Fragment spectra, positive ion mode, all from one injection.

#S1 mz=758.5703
123.009 (3) / 184.073 (100) = C5H15NO4P+ / 185.074 (3) / 618.621 (13) / 725.584 (3) / 758.566 (50) = C42H81NO8P+ (precursor)
Assignment: Fragments are those of a phosphatidylcholine. Mass fits PC 34:2, C42H80NO8P, as [M+H]+.

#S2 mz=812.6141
97.075 (4) / 104.107 (6) = C5H14NO+ / 124.998 (3) / 184.073 (100) = C5H15NO4P+ / 185.076 (24) / 186.075 (9) = C8H12NO4+ / 187.076 (4) / 188.078 (5) / 478.308 (3) / 525.345 (3)
812.608 (94) = C46H87NO8P+ (precursor)
Assignment: PC 38:3, C46H86NO8P, [M+H]+; phosphatidylcholine by its class-specific fragments. Only the total of carbons and double bonds is known.

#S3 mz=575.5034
55.054 (3) = C4H7+ / 67.055 (7) = C5H7+ / 71.084 (5) / 81.069 (10) = C6H9+ / 83.085 (5) = C6H11+ / 85.101 (7) = C6H13+ / 95.086 (15) = C7H11+ / 97.099 (4) / 99.080 (4) = C6H11O+ / 109.098 (3)
119.084 (4) / 123.118 (6) / 239.234 (6) / 263.200 (3) = C17H27O2+ / 263.234 (7) / 265.254 (2) / 370.346 (3) / 575.501 (100) = C37H67O4+ (precursor)
Assignment: The ion is C37H67O4+. Likely class: Glycerolipids. (p = 0.94).

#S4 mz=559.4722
67.055 (5) = C5H7+ / 81.069 (4) = C6H9+ / 83.085 (5) = C6H11+ / 95.086 (80) = C7H11+ / 97.101 (3) = C7H13+ / 109.101 (5) = C8H13+ / 121.101 (23) = C9H13+ / 277.215 (3) = C18H29O2+ / 305.246 (4) = C20H33O2+ / 319.223 (10)
321.278 (4) = C21H37O2+ / 335.219 (6) / 403.357 (4) = C27H47O2+ / 449.361 (7) = C28H49O4+ / 463.378 (7) = C29H51O4+ / 523.446 (10) / 541.462 (15) = C36H61O3+ / 559.469 (100) = C36H63O4+ (precursor)
Assignment: Best ion formula, uncertain: C36H63O4+. (p = 0.89).

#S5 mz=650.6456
109.101 (2) / 135.115 (2) / 236.236 (7) = C16H30N+ / 247.097 (2) / 250.252 (8) = C17H32N+ / 252.266 (10) / 254.243 (2) / 264.268 (100) = C18H34N+ / 265.270 (4) / 282.277 (19)
368.385 (3) / 602.616 (4) / 614.619 (14) / 615.621 (2) / 632.632 (56) = C42H82NO2+ / 633.634 (10)
Assignment: Head-group and chain ions give ceramide: Cer 18:1;O2/24:0, C42H83NO3, [M+H]+.

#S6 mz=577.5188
57.070 (5) = C4H9+ / 67.053 (12) = C5H7+ / 69.070 (11) = C5H9+ / 71.086 (28) = C5H11+ / 81.069 (12) / 83.087 (17) / 85.101 (6) = C6H13+ / 95.085 (13) = C7H11+ / 97.101 (13) = C7H13+ / 107.085 (5) = C8H11+
109.100 (17) = C8H13+ / 111.081 (6) = C7H11O+ / 127.109 (5) / 135.116 (14) / 151.145 (4) / 163.150 (7) / 265.249 (11) / 577.519 (100) = C37H69O4+ (precursor)
Assignment: The ion is C37H69O4+. Likely class: Glycerolipids. (p = 1.00).

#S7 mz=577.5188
57.070 (16) = C4H9+ / 67.055 (4) = C5H7+ / 69.070 (10) = C5H9+ / 71.085 (8) = C5H11+ / 81.069 (10) = C6H9+ / 83.086 (10) = C6H11+ / 95.085 (16) = C7H11+ / 97.100 (6) = C7H13+ / 109.101 (8) = C8H13+ / 125.131 (3)
135.117 (4) = C10H15+ / 149.131 (4) / 158.905 (3) / 221.224 (3) / 239.235 (6) / 247.238 (3) / 265.250 (5) / 577.518 (100) = C37H69O4+ (precursor)
Assignment: The ion is C37H69O4+. (p = 1.00).

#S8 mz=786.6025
104.106 (3) / 184.072 (100) = C5H15NO4P+ / 185.074 (14) / 186.077 (4) / 766.571 (2) / 768.583 (84) / 769.588 (8) / 786.591 (19) = C44H85NO8P+ (precursor)
Assignment: phosphatidylcholine; PC 36:2; C44H84NO8P; [M+H]+.

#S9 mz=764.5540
100.111 (9) / 184.072 (100) = C9H12O4+• / 449.776 (7) / 622.472 (4) / 623.496 (13) / 625.314 (12) / 764.558 (56) = C44H79NO7P+ (precursor)
Assignment: Lipid: PC O-36:6 (C44H78NO7P, [M+H]+). Only the total of carbons and double bonds is known.

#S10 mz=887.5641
119.087 (2) / 189.123 (2) / 245.227 (10) / 269.224 (9) / 283.019 (6) / 341.303 (31) = C21H41O3+ / 343.267 (2) / 431.354 (6) / 485.321 (5) / 548.315 (3)
565.314 (4) / 583.320 (3) / 627.533 (100) = C41H71O4+ / 628.537 (18) / 639.509 (3) / 887.552 (7) = C47H84O13P+ (precursor)
Assignment: Likely formula C47H83O13P ([M+H]+, ion C47H84O13P+). (p = 0.95).

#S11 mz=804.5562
60.082 (3) / 106.075 (2) / 124.996 (3) / 184.072 (99) = C5H15NO4P+ / 185.075 (4) / 505.801 (2) / 770.562 (2) / 772.551 (2) / 773.335 (3) / 786.543 (6) = C46H77NO7P+
804.551 (100) = C46H79NO8P+ (precursor)
Assignment: Lipid: PC 38:7 (C46H78NO8P, [M+H]+).

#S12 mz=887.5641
57.070 (2) / 81.069 (2) / 95.083 (3) / 107.084 (3) / 203.177 (4) / 245.225 (2) / 252.870 (2) / 269.225 (5) = C20H29+ / 341.303 (14) = C21H41O3+ / 627.532 (100) = C41H71O4+
628.535 (12) / 829.573 (3) / 887.560 (10) = C47H84O13P+ (precursor)
Assignment: Likely formula C47H83O13P ([M+H]+, ion C47H84O13P+). (p = 0.95).

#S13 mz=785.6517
124.996 (2) / 184.073 (100) = C5H15NO4P+ / 502.327 (3) / 785.640 (8)
Assignment: sphingomyelin; SM 40:2;O2; C45H89N2O6P; [M+H]+. Sum composition; the individual chains are not resolved.

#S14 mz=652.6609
46.065 (2) / 60.045 (9) / 81.070 (7) / 94.073 (2) / 95.087 (2) / 109.099 (4) / 165.088 (2) / 255.282 (2) / 266.282 (11) / 284.293 (44) = C18H38NO+
285.292 (2) / 302.304 (38) = C18H40NO2+ / 303.303 (2) = C22H39+ / 368.386 (10) = C24H50NO+ / 616.635 (7) = C42H82NO+ / 634.650 (41) = C42H84NO2+ / 635.644 (8) / 652.660 (100) = C42H86NO3+ (precursor)
Assignment: C42H85NO3, [M+H]+: Cer 42:0;O2 or an isomer (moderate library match). (ceramide). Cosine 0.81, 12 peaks.

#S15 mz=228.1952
55.054 (46) = C4H7+ / 67.054 (38) = C5H7+ / 69.070 (26) = C5H9+ / 71.050 (8) / 79.053 (8) = C6H7+ / 81.070 (74) = C6H9+ / 83.086 (25) = C6H11+ / 93.070 (13) = C7H9+ / 95.086 (100) = C7H11+ / 97.101 (16) = C7H13+
107.085 (5) = C8H11+ / 109.100 (37) = C8H13+ / 111.079 (5) / 119.086 (7) = C9H11+ / 123.042 (5) / 123.116 (16) = C9H15+ / 127.077 (5) / 175.146 (13)
Assignment: The ion is C13H26NO2+. (p = 1.00).

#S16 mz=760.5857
46.065 (12) = C2H8N+ / 86.058 (3) / 86.096 (5) = C5H12N+ / 184.072 (100) = C5H15NO4P+ / 185.077 (10) / 211.144 (2) / 577.517 (3) / 760.581 (57) = C42H83NO8P+ (precursor)
Assignment: Fragments are those of a phosphatidylcholine. Mass fits PC 34:1, C42H82NO8P, as [M+H]+. Only the total of carbons and double bonds is known.

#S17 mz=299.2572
43.018 (17) = C2H3O+ / 43.054 (18) = C3H7+ / 55.054 (15) = C4H7+ / 57.070 (35) = C4H9+ / 71.086 (15) = C5H11+ / 79.055 (17) / 81.070 (100) = C6H9+ / 83.086 (18) = C6H11+ / 85.102 (28) / 97.100 (15)
109.100 (35) = C8H13+ / 111.117 (15) = C8H15+ / 123.115 (16) / 133.101 (18) = C10H13+ / 149.133 (18) = C11H17+ / 197.129 (20) / 271.136 (15) / 284.108 (19)
Assignment: The ion is C18H35O3+. (p = 1.00).
Structure candidates for C18H34O3 [M+H]+, most likely first: FA 18:1+1O, CCCCCCCCC1OC1CCCCCCCC(=O)O 0.07; methyl 2-tetradecyloxirane-2-carboxylate, CCCCCCCCCCCCCCC1(C(=O)OC)CO1 0.03; not listed 0.90

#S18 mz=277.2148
55.054 (25) = C4H7+ / 67.054 (63) = C5H7+ / 69.070 (18) = C5H9+ / 79.054 (61) = C6H7+ / 81.070 (41) = C6H9+ / 83.086 (11) = C6H11+ / 91.054 (28) = C7H7+ / 93.070 (100) = C7H9+ / 95.086 (49) = C7H11+ / 105.070 (29) = C8H9+
107.085 (62) = C8H11+ / 109.100 (20) = C8H13+ / 121.101 (82) = C9H13+ / 133.102 (18) / 135.117 (72) = C10H15+ / 147.116 (13) = C11H15+ / 149.131 (16) / 277.215 (22) = C18H29O2+ (precursor)
Assignment: The ion is C18H29O2+. Likely class: Fatty Acyls. (p = 1.00).

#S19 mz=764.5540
91.053 (5) = C7H7+ / 184.073 (100) = C5H15NO4P+ / 239.174 (4) / 339.288 (17) = C21H39O3+ / 341.250 (6) / 359.255 (4) / 364.248 (4) / 373.239 (6) / 383.258 (6) = C25H35O3+ / 524.319 (4)
605.488 (9) = C34H70O6P+ / 623.503 (47) = C41H67O4+ / 709.516 (4) / 744.573 (4) / 746.505 (17) / 746.572 (4) / 754.988 (4) / 764.551 (55) = C44H79NO7P+ (precursor)
Assignment: Lipid: PC O-36:6 (C44H78NO7P, [M+H]+).

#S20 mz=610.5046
57.070 (20) = C4H9+ / 81.070 (26) = C6H9+ / 95.085 (30) = C7H11+ / 97.100 (26) = C7H13+ / 109.100 (25) = C8H13+ / 155.106 (22) = C9H15O2+ / 185.115 (36) / 263.233 (20) / 279.230 (100) = C18H31O2+ / 295.226 (30) = C18H31O3+
297.239 (20) / 373.344 (20) / 403.355 (70) = C27H47O2+ / 463.339 (21) / 539.445 (21) = C36H59O3+ / 557.455 (58) = C36H61O4+ / 575.464 (89) = C36H63O5+ / 593.472 (27)
Assignment: Likely formula C36H64O6 ([M+NH4]+, ion C36H68NO6+). (p = 0.92).

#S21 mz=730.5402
67.054 (9) = C5H7+ / 83.086 (3) / 85.062 (6) / 91.053 (6) / 184.072 (63) = C5H15NO4P+ / 476.315 (5) / 589.520 (100) = C38H69O4+ / 590.520 (10)
Assignment: The ion is C40H77NO8P+. Likely class: Glycerophospholipids. (p = 0.99).

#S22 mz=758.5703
184.072 (100) = C5H15NO4P+ / 339.286 (3) / 575.497 (5) / 758.566 (60) = C42H81NO8P+ (precursor)
Assignment: phosphatidylcholine; PC 34:2; C42H80NO8P; [M+H]+. Sum composition; the individual chains are not resolved.

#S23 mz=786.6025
86.097 (3) / 184.072 (100) = C5H15NO4P+ / 185.077 (5) / 786.602 (66) = C44H85NO8P+ (precursor)
Assignment: PC 36:2, C44H84NO8P, [M+H]+; phosphatidylcholine by its class-specific fragments.

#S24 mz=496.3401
60.082 (3) / 86.097 (6) = C5H12N+ / 104.107 (97) = C5H14NO+ / 184.072 (100) = C5H15NO4P+ / 258.108 (2) / 313.270 (4) / 478.327 (13) = C24H49NO6P+ / 496.338 (54) = C24H51NO7P+ (precursor)
Assignment: Level 3: LPC 16:0 | C24H50NO7P | [M+H]+.

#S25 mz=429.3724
57.069 (17) = C4H9+ / 71.085 (17) = C5H11+ / 86.095 (5) / 95.085 (6) = C7H11+ / 109.101 (6) = C8H13+ / 163.111 (29) = C11H15O+ / 165.090 (100) = C10H13O2+ / 166.093 (6) / 175.109 (6) / 177.089 (17)
191.106 (9) = C12H15O2+ / 195.110 (5) / 205.121 (15) / 219.136 (11) / 289.214 (6) / 317.243 (7) / 323.102 (6) / 429.371 (40) = C29H49O2+ (precursor)
Assignment: The ion is C29H49O2+. Likely class: Prenol lipids. (p = 0.99).
Structure candidates, most likely first: Cc1c(C)c2c(c(C)c1O)C=CC(C)(CCCC(C)CCCC(C)CCCC(C)C)O2 as [M+H]+ 0.12; Tocopherylquinone, CC1=C(C)C(=O)C(CCC(C)(O)CCCC(C)CCCC(C)CCCC(C)C)=C(C)C1=O as [M+H-H2O]+ 0.09; Cc1c(C)c2c(c(C)c1O)CCC(C)(CCCC(C)CCCC(C)CCCC(C)(C)O)O2 as [M+H-H2O]+ 0.04; 13-hydroxy-alpha-tocopherol, Cc1c(C)c2c(c(C)c1O)CCC(C)(CCCC(C)CCCC(C)CCCC(C)CO)O2 as [M+H-H2O]+ 0.03; not listed 0.72

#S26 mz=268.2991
43.054 (27) = C3H7+ / 44.049 (3) = C2H6N+ / 53.039 (5) = C4H5+ / 55.054 (73) = C4H7+ / 57.070 (35) = C4H9+ / 69.041 (2) / 69.070 (29) = C5H9+ / 71.086 (16) = C5H11+ / 83.086 (39) = C6H11+ / 97.101 (12) = C7H13+
105.071 (5) / 111.116 (11) = C8H15+ / 158.061 (3) / 268.298 (100) = C18H38N+ (precursor)
Assignment: The ion is C18H38N+. Likely class: Harmala alkaloids. (p = 1.00).

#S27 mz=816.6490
86.097 (3) / 184.073 (100) = C5H15NO4P+ / 185.076 (19) / 186.077 (5) / 432.321 (2) / 631.569 (2) / 654.640 (7) = C41H84NO4+ / 816.642 (94) = C46H91NO8P+ (precursor)
Assignment: PC 38:1, C46H90NO8P, [M+H]+; phosphatidylcholine by its class-specific fragments.

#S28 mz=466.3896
57.070 (9) = C4H9+ / 67.054 (8) = C5H7+ / 69.071 (9) = C5H9+ / 81.070 (10) = C6H9+ / 83.085 (10) = C6H11+ / 95.085 (14) = C7H11+ / 97.101 (13) = C7H13+ / 109.101 (11) = C8H13+ / 123.116 (9) = C9H15+ / 149.131 (11)
387.326 (9) = C26H43O2+ / 389.338 (40) / 395.329 (12) = C28H43O+ / 403.355 (100) = C27H47O2+ / 404.357 (12) / 413.339 (43) = C28H45O2+ / 431.351 (23) = C28H47O3+ / 466.385 (18) = C28H52NO4+ (precursor)
Assignment: Likely formula C28H48O4 ([M+NH4]+, ion C28H52NO4+). (p = 0.96).

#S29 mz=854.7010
123.118 (2) / 124.999 (3) / 184.072 (100) = C5H15NO4P+ / 185.076 (4) / 854.697 (86) = C50H97NO7P+ (precursor)
Assignment: Level 3: PC O-42:3 | C50H96NO7P | [M+H]+.

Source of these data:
Sample origin: Homo sapiens
Acquired on: 6545 Q-TOF LC/MS
Study: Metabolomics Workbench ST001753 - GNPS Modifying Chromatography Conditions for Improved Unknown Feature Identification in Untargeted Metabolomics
